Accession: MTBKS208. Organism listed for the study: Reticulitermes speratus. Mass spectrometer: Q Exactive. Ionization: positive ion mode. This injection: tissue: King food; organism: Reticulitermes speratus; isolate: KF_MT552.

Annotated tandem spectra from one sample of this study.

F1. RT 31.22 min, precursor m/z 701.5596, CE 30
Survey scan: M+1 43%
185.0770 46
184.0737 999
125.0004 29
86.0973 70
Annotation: Level 3: SM 34:2;O2 | C39H77N2O6P | [M+H]+. Sum composition; the individual chains are not resolved.
Peaks:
- 86.0973 C5H12N+
- 184.0737 C5H15NO4P+

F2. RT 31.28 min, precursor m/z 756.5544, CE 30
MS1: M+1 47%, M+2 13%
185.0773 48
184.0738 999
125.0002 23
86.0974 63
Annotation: phosphatidylcholine; PC 34:3; C42H78NO8P; [M+H]+. Sum composition; the individual chains are not resolved.
Peaks:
- 86.0974 C5H12N+
- 184.0738 C5H15NO4P+

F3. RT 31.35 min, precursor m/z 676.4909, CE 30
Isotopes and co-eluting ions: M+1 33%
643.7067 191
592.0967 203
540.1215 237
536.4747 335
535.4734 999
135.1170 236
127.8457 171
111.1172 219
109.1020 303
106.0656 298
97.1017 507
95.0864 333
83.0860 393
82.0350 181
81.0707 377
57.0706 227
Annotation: Lipid: PE 31:1 (C36H70NO8P, [M+H]+). Sum composition; the individual chains are not resolved.
Peaks:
- 57.0706 C4H9+
- 81.0707 C6H9+
- 83.0860 C6H11+
- 95.0864 C7H11+
- 97.1017 C7H13+
- 106.0656 C7H8N+
- 109.1020 C8H13+
- 111.1172 C8H15+
- 135.1170 C10H15+
- 535.4734 C34H63O4+

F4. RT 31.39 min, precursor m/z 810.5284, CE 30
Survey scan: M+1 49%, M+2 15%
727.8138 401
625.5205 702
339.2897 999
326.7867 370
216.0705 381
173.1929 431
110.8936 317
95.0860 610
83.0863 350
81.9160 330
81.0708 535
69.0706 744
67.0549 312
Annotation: Level 3: PS 38:5 | C44H76NO10P | [M+H]+. Only the total of carbons and double bonds is known.
Peaks:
- 67.0549 C5H7+
- 69.0706 C5H9+
- 81.0708 C6H9+
- 83.0863 C6H11+
- 95.0860 C7H11+
- 339.2897 C21H39O3+
- 625.5205 C41H69O4+

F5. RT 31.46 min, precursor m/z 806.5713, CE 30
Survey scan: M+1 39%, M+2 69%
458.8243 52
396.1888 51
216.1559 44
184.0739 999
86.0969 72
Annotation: Fragments are those of a phosphatidylcholine. Mass fits PC 38:6, C46H80NO8P, as [M+H]+.
Peaks:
- 86.0969 C5H12N+
- 184.0739 C5H15NO4P+

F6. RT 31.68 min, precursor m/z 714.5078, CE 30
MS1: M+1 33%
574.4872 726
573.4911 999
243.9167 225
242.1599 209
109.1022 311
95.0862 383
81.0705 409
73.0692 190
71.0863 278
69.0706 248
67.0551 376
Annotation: Level 3: PE 34:3 | C39H72NO8P | [M+H]+.
Peaks:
- 67.0551 C5H7+
- 69.0706 C5H9+
- 71.0863 C5H11+
- 81.0705 C6H9+
- 95.0862 C7H11+
- 109.1022 C8H13+

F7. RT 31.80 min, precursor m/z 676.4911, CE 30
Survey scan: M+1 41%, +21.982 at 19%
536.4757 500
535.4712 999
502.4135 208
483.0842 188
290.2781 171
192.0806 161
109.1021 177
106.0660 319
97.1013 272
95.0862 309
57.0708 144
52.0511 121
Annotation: phosphatidylethanolamine; PE 31:1; C36H70NO8P; [M+H]+. Sum composition; the individual chains are not resolved.
Peaks:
- 57.0708 C4H9+
- 95.0862 C7H11+
- 97.1013 C7H13+
- 106.0660 C7H8N+
- 109.1021 C8H13+
- 192.0806 C14H10N+

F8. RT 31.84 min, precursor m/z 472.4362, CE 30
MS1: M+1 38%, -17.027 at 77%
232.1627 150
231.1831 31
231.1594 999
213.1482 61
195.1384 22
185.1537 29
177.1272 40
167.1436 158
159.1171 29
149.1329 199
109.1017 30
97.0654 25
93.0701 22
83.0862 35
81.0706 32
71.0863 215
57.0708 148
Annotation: Ion C28H58NO4+, likely [M+NH4]+ of C28H54O4; structure open. Class: Fatty Acyls. (p = 0.98).
Peaks:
- 57.0708 C4H9+
- 71.0863 C5H11+
- 149.1329 C11H17+
- 167.1436 C11H19O+
- 213.1482 C12H21O3+
- 231.1594 C12H23O4+
Chance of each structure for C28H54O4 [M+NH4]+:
- bis(2-ethylhexyl) dodecanedioate, CCCCC(CC)COC(=O)CCCCCCCCCCC(=O)OCC(CC)CCCC 0.13
- not listed 0.87

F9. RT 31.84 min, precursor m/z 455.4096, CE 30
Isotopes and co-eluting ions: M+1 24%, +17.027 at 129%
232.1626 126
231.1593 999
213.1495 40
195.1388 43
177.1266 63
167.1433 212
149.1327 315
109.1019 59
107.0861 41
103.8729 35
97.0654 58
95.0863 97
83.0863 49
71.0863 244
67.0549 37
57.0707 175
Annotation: Ion C28H55O4+, likely [M+H]+ of C28H54O4; structure open. Class: Fatty Acyls. (p = 0.97).
Peaks:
- 57.0707 C4H9+
- 71.0863 C5H11+
- 83.0863 C6H11+
- 95.0863 C7H11+
- 97.0654 C6H9O+
- 107.0861 C8H11+
- 109.1019 C8H13+
- 149.1327 C11H17+
- 167.1433 C11H19O+
- 195.1388 C12H19O2+
- 231.1593 C12H23O4+
Chance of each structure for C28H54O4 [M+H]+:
- bis(2-ethylhexyl) dodecanedioate, CCCCC(CC)COC(=O)CCCCCCCCCCC(=O)OCC(CC)CCCC 0.14
- 12-hexadecoxy-12-oxododecanoic acid, CCCCCCCCCCCCCCCCOC(=O)CCCCCCCCCCC(=O)O 0.07
- not listed 0.79

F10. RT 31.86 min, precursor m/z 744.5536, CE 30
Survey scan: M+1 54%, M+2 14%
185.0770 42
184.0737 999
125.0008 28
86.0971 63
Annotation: Ion formula C41H79NO8P+; adduct and structure open. Class: Glycerophospholipids. (p = 1.00).
Peaks:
- 86.0971 C5H12N+
- 184.0737 C5H15NO4P+

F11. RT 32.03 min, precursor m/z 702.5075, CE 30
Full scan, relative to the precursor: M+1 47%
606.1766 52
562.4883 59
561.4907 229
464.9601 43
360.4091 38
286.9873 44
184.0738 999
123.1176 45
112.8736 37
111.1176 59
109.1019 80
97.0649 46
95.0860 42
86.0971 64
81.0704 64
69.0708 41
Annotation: Ion formula C38H73NO8P+; adduct and structure open. Class: Glycerophospholipids. (p = 1.00).
Peaks:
- 69.0708 C5H9+
- 81.0704 C6H9+
- 86.0971 C5H12N+
- 95.0860 C7H11+
- 97.0649 C6H9O+
- 109.1019 C8H13+
- 111.1176 C8H15+
- 123.1176 C9H15+
- 184.0738 C5H15NO4P+
- 561.4907 C36H65O4+

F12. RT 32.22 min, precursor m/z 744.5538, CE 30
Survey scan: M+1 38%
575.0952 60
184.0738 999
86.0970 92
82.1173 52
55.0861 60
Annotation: Ion formula C41H79NO8P+; adduct and structure open. Class: Glycerophospholipids. (p = 0.91).
Peaks:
- 86.0970 C5H12N+
- 184.0738 C5H15NO4P+
